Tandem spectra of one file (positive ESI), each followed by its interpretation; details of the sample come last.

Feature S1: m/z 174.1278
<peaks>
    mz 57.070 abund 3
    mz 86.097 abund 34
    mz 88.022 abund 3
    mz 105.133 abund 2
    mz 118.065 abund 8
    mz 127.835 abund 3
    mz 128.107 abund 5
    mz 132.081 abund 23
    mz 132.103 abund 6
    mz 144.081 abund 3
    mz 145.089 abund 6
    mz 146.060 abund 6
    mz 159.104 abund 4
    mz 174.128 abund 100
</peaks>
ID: Ion formula C12H16N+; adduct and structure open. It comes off at 93 s.
Ranked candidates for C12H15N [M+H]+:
- 2,2,4-Trimethyl-1,2-dihydroquinoline, CC1=CC(C)(C)Nc2ccccc21 0.35
- not listed 0.65
Annotated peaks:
- m/z 57.070 C4H9+
- m/z 86.097 C5H12N+
- m/z 118.065 C8H8N+
- m/z 132.081 C9H10N+
- m/z 144.081 C10H10N+
- m/z 145.089 C10H11N+•
- m/z 159.104 C11H13N+•
- m/z 174.128 C12H16N+ precursor

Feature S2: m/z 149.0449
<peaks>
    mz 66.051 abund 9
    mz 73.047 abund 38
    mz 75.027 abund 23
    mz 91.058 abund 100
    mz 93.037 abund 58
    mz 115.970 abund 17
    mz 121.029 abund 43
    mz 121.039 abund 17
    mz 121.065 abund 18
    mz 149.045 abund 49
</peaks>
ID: Not annotated. It comes off at 94 s.

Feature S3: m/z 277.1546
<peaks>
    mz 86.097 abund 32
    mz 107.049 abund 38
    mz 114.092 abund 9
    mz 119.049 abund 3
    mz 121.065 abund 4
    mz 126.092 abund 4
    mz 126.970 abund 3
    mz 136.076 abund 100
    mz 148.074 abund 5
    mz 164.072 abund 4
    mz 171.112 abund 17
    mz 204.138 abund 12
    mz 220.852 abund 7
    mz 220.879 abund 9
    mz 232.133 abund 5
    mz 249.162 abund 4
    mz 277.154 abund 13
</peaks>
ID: Tentative: Cyclo(Tyr-Leu) (C15H20N2O3, [M+H]+), CC(C)CC1NC(=O)C(Cc2ccc(O)cc2)NC1=O, or a close isomer. Belongs to Organic acids and derivatives > Carboxylic acids and derivatives. It comes off at 103 s.
Annotated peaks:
- m/z 86.097 C5H12N+
- m/z 107.049 C7H7O+
- m/z 114.092 C6H12NO+
- m/z 119.049 C8H7O+
- m/z 121.065 C8H9O+
- m/z 126.092 C7H12NO+
- m/z 136.076 C8H10NO+
- m/z 164.072 C9H10NO2+
- m/z 204.138 C13H18NO+
- m/z 277.154 C15H21N2O3+ precursor

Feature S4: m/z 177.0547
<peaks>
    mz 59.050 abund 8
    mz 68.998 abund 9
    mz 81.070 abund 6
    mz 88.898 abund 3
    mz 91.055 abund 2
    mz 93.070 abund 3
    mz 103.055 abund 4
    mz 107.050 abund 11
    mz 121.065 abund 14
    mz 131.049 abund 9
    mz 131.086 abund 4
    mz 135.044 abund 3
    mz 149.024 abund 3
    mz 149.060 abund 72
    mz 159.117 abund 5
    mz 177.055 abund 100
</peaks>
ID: Ion formula C10H9O3+; adduct and structure open. It comes off at 104 s.
Annotated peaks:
- m/z 68.998 C3HO2+
- m/z 93.070 C7H9+
- m/z 103.055 C8H7+
- m/z 107.050 C7H7O+
- m/z 121.065 C8H9O+
- m/z 131.049 C9H7O+
- m/z 135.044 C8H7O2+
- m/z 149.024 C8H5O3+
- m/z 149.060 C9H9O2+
- m/z 177.055 C10H9O3+ precursor

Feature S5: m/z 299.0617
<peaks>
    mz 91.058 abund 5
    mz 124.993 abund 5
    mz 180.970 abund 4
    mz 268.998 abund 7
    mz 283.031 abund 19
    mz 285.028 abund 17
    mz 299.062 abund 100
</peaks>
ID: No confident match or formula. It comes off at 113 s.

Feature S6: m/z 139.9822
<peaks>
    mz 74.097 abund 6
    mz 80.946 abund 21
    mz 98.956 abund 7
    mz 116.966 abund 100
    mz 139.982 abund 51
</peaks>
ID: Unknown. It comes off at 121 s.

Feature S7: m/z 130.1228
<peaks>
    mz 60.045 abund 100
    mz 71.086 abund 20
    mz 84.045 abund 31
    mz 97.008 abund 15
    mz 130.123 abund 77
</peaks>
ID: Likely formula C7H15NO ([M+H]+, ion C7H16NO+). It comes off at 123 s.
Ranked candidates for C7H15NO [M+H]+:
- N-(2-methylbutyl)acetamide, CCC(C)CNC(C)=O 0.11
- N-pentylacetamide, CCCCCNC(C)=O 0.09
- N-(3-Methylbutyl)acetamide, CC(=O)NCCC(C)C 0.07
- not listed 0.73
Annotated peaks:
- m/z 60.045 C2H6NO+
- m/z 71.086 C5H11+
- m/z 130.123 C7H16NO+ precursor

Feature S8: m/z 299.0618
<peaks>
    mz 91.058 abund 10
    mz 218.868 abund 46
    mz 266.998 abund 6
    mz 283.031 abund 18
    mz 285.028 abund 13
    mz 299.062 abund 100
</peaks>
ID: Not annotated. It comes off at 124 s.

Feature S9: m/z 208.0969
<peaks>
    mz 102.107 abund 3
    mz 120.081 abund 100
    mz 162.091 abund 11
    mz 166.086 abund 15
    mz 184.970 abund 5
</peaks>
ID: N-acetylphenylalanine, CC(=O)NC(Cc1ccccc1)C(=O)O; C11H13NO3, [M+H]+. No standard was run. Class: Carboxylic acids and derivatives. It comes off at 126 s.
Ranked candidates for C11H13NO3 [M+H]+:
- N-acetylphenylalanine, CC(=O)NC(Cc1ccccc1)C(=O)O 0.91
- not listed 0.09
Annotated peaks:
- m/z 120.081 C8H10N+ phenylalanine immonium
- m/z 162.091 C10H12NO+
- m/z 166.086 C9H12NO2+

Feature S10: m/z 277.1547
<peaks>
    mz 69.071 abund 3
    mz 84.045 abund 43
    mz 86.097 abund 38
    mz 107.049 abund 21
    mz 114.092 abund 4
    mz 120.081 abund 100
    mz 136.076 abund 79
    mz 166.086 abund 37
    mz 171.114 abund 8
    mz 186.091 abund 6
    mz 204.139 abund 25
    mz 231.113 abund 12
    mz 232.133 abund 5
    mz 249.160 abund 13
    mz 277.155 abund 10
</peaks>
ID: Ion formula C15H21N2O3+; adduct and structure open. Class: Carboxylic acids and derivatives. It comes off at 126 s.
Ranked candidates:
- Cyclo(Tyr-Leu), CC(C)CC1NC(=O)C(Cc2ccc(O)cc2)NC1=O as [M+H]+ 0.22
- CCC(C)C1NC(=O)C(Cc2ccc(O)cc2)NC1=O as [M+H]+ 0.21
- H-Leu-Tyr-OH, CC(C)CC(N)C(=O)NC(Cc1ccc(O)cc1)C(=O)O as [M+H-H2O]+ 0.03
- not listed 0.54
Annotated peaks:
- m/z 84.045 C4H6NO+
- m/z 86.097 C5H12N+
- m/z 107.049 C7H7O+
- m/z 114.092 C6H12NO+
- m/z 120.081 C8H10N+
- m/z 136.076 C8H10NO+
- m/z 166.086 C9H12NO2+
- m/z 171.114 C8H15N2O2+
- m/z 186.091 C12H12NO+
- m/z 204.139 C13H18NO+
- m/z 231.113 C13H15N2O2+
- m/z 232.133 C14H18NO2+
- m/z 249.160 C14H21N2O2+
- m/z 277.155 C15H21N2O3+ precursor

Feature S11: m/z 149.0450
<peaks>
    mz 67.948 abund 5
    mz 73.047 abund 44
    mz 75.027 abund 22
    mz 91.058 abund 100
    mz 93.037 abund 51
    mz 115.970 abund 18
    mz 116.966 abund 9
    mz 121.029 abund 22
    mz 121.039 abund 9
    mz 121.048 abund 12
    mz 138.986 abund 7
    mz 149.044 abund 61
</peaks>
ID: No annotation. It comes off at 126 s.

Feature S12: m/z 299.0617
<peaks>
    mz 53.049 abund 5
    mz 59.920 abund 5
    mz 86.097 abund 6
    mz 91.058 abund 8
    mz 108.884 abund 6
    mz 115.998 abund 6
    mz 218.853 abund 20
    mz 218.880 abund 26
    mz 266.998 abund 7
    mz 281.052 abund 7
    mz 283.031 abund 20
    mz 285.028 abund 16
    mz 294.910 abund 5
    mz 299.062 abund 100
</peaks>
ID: Unknown. It comes off at 129 s.

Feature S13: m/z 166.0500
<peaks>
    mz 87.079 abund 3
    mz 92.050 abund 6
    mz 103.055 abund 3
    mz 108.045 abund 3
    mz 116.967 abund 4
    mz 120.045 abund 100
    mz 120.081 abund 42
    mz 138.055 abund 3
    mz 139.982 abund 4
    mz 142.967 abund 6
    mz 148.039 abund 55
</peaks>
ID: Likely formula C8H7NO3 ([M+H]+, ion C8H8NO3+). It comes off at 134 s.
Ranked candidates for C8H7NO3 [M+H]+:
- Formylanthranilic acid, O=CNc1ccccc1C(=O)O 0.48
- Isatinic acid, Nc1ccccc1C(=O)C(=O)O 0.11
- 2-Hydroxy-4H-benzo[1,4]oxazin-3-one, O=C1Nc2ccccc2OC1O 0.09
- not listed 0.32
Annotated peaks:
- m/z 92.050 C6H6N+
- m/z 120.045 C7H6NO+
- m/z 148.039 C8H6NO2+

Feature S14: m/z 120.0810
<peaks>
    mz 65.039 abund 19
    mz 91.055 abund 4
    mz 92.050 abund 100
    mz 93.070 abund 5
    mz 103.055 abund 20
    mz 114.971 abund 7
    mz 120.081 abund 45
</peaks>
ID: Ion formula C8H10N+; adduct and structure open. It comes off at 135 s.
Annotated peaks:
- m/z 65.039 C5H5+
- m/z 92.050 C6H6N+
- m/z 93.070 C7H9+
- m/z 103.055 C8H7+
- m/z 120.081 C8H10N+ precursor

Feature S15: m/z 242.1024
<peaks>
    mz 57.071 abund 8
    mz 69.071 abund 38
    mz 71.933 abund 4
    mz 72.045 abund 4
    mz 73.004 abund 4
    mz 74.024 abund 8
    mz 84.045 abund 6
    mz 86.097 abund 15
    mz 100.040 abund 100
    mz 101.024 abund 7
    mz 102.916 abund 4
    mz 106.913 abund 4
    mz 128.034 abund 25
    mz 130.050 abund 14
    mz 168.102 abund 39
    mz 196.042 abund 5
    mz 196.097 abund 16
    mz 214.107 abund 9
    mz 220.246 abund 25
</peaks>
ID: Ion formula C11H16NO5+; adduct and structure open. Class: Carboxylic acids and derivatives. It comes off at 147 s.
Annotated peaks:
- m/z 57.071 C4H9+
- m/z 69.071 C5H9+
- m/z 74.024 C2H4NO2+
- m/z 84.045 C4H6NO+
- m/z 86.097 C5H12N+
- m/z 100.040 C4H6NO2+
- m/z 101.024 C4H5O3+
- m/z 128.034 C5H6NO3+
- m/z 130.050 C5H8NO3+
- m/z 168.102 C9H14NO2+
- m/z 196.097 C10H14NO3+

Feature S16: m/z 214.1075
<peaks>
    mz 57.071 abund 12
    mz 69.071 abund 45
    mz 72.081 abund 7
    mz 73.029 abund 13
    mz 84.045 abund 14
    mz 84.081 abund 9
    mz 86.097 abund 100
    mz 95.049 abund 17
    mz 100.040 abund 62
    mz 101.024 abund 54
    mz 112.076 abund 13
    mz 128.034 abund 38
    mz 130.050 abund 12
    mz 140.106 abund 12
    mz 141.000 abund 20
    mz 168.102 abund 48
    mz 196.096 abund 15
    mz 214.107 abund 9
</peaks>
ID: Ion formula C10H16NO4+; adduct and structure open. Class: Carboxylic acids and derivatives. It comes off at 149 s.
Annotated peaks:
- m/z 57.071 C4H9+
- m/z 69.071 C5H9+
- m/z 72.081 C4H10N+
- m/z 73.029 C3H5O2+
- m/z 84.045 C4H6NO+
- m/z 84.081 C5H10N+
- m/z 86.097 C5H12N+
- m/z 95.049 C6H7O+
- m/z 100.040 C4H6NO2+
- m/z 101.024 C4H5O3+
- m/z 112.076 C6H10NO+
- m/z 128.034 C5H6NO3+
- m/z 130.050 C5H8NO3+
- m/z 168.102 C9H14NO2+
- m/z 214.107 C10H16NO4+ precursor

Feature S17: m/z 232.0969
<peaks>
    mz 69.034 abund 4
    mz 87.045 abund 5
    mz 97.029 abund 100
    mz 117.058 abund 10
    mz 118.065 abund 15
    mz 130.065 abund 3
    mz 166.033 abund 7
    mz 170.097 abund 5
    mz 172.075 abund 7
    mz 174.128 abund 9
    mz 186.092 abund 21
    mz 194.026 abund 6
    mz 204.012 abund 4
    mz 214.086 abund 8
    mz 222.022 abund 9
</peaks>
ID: Likely formula C13H13NO3 ([M+H]+, ion C13H14NO3+). It comes off at 156 s.
Annotated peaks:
- m/z 69.034 C4H5O+
- m/z 87.045 C4H7O2+
- m/z 97.029 C5H5O2+
- m/z 117.058 C8H7N+•
- m/z 118.065 C8H8N+
- m/z 170.097 C12H12N+
- m/z 186.092 C12H12NO+
- m/z 214.086 C13H12NO2+

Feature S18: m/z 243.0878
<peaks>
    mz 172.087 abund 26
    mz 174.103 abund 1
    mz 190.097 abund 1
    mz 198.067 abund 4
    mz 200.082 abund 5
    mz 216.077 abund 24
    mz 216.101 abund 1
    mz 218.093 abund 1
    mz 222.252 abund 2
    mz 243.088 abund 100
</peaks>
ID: lumichrome, C12H10N4O2, [M+H]+, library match (level 2). SMILES n1c(O)nc2nc3cc(C)c(C)cc3nc2c1O. (Organoheterocyclic compounds / Pteridines and derivatives). It comes off at 161 s.
Annotated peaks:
- m/z 172.087 C10H10N3+
- m/z 198.067 C11H8N3O+
- m/z 200.082 C11H10N3O+
- m/z 216.077 C11H10N3O2+
- m/z 243.088 C12H11N4O2+ precursor

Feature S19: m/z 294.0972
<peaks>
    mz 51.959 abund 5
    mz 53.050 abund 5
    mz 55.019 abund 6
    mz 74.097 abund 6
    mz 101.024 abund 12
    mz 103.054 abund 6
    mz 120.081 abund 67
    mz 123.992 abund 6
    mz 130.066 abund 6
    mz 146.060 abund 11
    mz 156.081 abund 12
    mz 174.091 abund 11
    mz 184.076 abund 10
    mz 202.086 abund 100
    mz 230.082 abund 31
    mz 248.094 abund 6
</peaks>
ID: Likely formula C14H15NO6 ([M+H]+, ion C14H16NO6+). Class: Carboxylic acids and derivatives. It comes off at 163 s.
Ranked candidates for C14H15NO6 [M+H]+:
- O=C(O)CCC(=O)C(=O)NC(Cc1ccccc1)C(=O)O (in silico) 0.19
- O=C(CCC(=O)C(=O)O)NC(Cc1ccccc1)C(=O)O (in silico) 0.03
- not listed 0.78
Annotated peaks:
- m/z 55.019 C3H3O+
- m/z 101.024 C4H5O3+
- m/z 103.054 C8H7+
- m/z 120.081 C8H10N+
- m/z 130.066 C9H8N+
- m/z 146.060 C9H8NO+
- m/z 156.081 C11H10N+
- m/z 174.091 C11H12NO+
- m/z 184.076 C12H10NO+
- m/z 202.086 C12H12NO2+
- m/z 230.082 C13H12NO3+

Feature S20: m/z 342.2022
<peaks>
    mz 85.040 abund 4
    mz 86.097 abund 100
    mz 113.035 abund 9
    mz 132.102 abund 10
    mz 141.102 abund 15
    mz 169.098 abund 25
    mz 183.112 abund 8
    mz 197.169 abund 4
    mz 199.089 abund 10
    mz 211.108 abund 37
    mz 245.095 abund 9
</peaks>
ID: Likely formula C16H27N3O5 ([M+H]+, ion C16H28N3O5+). Class: Carboxylic acids and derivatives. It comes off at 171 s.
Annotated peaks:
- m/z 85.040 C3H5N2O+
- m/z 86.097 C5H12N+
- m/z 113.035 C4H5N2O2+
- m/z 132.102 C6H14NO2+
- m/z 141.102 C7H13N2O+
- m/z 169.098 C8H13N2O2+
- m/z 211.108 C10H15N2O3+

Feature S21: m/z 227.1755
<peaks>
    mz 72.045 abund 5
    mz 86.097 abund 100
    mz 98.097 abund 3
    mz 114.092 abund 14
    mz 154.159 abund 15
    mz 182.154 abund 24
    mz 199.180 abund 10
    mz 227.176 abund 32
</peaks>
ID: Ion formula C12H23N2O2+; adduct and structure open. Class: Carboxylic acids and derivatives. It comes off at 177 s.
Annotated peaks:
- m/z 72.045 C3H6NO+
- m/z 86.097 C5H12N+
- m/z 114.092 C6H12NO+
- m/z 154.159 C10H20N+
- m/z 182.154 C11H20NO+
- m/z 199.180 C11H23N2O+
- m/z 227.176 C12H23N2O2+ precursor

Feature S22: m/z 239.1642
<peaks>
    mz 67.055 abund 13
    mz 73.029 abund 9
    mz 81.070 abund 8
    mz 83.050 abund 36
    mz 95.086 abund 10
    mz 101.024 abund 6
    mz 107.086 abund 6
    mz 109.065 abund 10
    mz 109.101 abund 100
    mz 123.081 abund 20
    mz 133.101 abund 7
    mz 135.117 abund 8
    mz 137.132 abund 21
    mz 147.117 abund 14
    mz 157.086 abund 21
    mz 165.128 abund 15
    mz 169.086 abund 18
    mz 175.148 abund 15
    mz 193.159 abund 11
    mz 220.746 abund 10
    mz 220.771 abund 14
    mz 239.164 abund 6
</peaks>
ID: Ion formula C14H23O3+; adduct and structure open. It comes off at 178 s.
Annotated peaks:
- m/z 67.055 C5H7+
- m/z 73.029 C3H5O2+
- m/z 81.070 C6H9+
- m/z 83.050 C5H7O+
- m/z 95.086 C7H11+
- m/z 101.024 C4H5O3+
- m/z 107.086 C8H11+
- m/z 109.065 C7H9O+
- m/z 109.101 C8H13+
- m/z 123.081 C8H11O+
- m/z 133.101 C10H13+
- m/z 135.117 C10H15+
- m/z 137.132 C10H17+
- m/z 147.117 C11H15+
- m/z 157.086 C8H13O3+
- m/z 165.128 C11H17O+
- m/z 169.086 C9H13O3+
- m/z 175.148 C13H19+
- m/z 193.159 C13H21O+
- m/z 239.164 C14H23O3+ precursor

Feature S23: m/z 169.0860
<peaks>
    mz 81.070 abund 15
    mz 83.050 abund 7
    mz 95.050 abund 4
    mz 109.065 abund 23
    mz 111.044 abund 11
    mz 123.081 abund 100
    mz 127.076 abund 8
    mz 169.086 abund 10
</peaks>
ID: Ion formula C9H13O3+; adduct and structure open. It comes off at 180 s.
Annotated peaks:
- m/z 81.070 C6H9+
- m/z 83.050 C5H7O+
- m/z 95.050 C6H7O+
- m/z 109.065 C7H9O+
- m/z 111.044 C6H7O2+
- m/z 123.081 C8H11O+
- m/z 127.076 C7H11O2+
- m/z 169.086 C9H13O3+ precursor

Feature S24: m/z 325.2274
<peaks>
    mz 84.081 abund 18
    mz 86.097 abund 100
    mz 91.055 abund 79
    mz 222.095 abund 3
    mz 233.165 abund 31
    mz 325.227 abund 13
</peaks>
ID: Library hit: Denatonium; C21H29N2O; [M]+; CC[N+](CC)(CC(=O)Nc1c(C)cccc1C)Cc1ccccc1. (Carboxylic acids and derivatives). It comes off at 183 s.
Annotated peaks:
- m/z 84.081 C5H10N+
- m/z 86.097 C5H12N+
- m/z 91.055 C7H7+ benzyl/tropylium
- m/z 233.165 C14H21N2O+
- m/z 325.227 C21H29N2O+ precursor

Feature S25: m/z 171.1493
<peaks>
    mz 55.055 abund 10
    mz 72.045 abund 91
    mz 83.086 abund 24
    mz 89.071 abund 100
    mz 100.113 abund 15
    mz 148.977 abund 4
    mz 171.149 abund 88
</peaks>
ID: Likely formula C9H18N2O ([M+H]+, ion C9H19N2O+). It comes off at 183 s.
Ranked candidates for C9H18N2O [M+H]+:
- 3-Cyclohexyl-1,1-dimethylurea, CN(C)C(=O)NC1CCCCC1 0.28
- not listed 0.72
Annotated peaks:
- m/z 55.055 C4H7+
- m/z 72.045 C3H6NO+
- m/z 83.086 C6H11+
- m/z 89.071 C3H9N2O+
- m/z 100.113 C6H14N+
- m/z 171.149 C9H19N2O+ precursor

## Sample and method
Listed for the study as a whole: Botrytis cinerea, Bacillus subtilis
Mass spectrometer: Q Exactive HF
Preparation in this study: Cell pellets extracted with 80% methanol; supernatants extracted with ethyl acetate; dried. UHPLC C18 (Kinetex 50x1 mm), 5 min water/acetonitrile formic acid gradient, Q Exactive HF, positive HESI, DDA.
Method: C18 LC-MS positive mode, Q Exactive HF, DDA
Study: Botrytis-Bacillus - Interaction
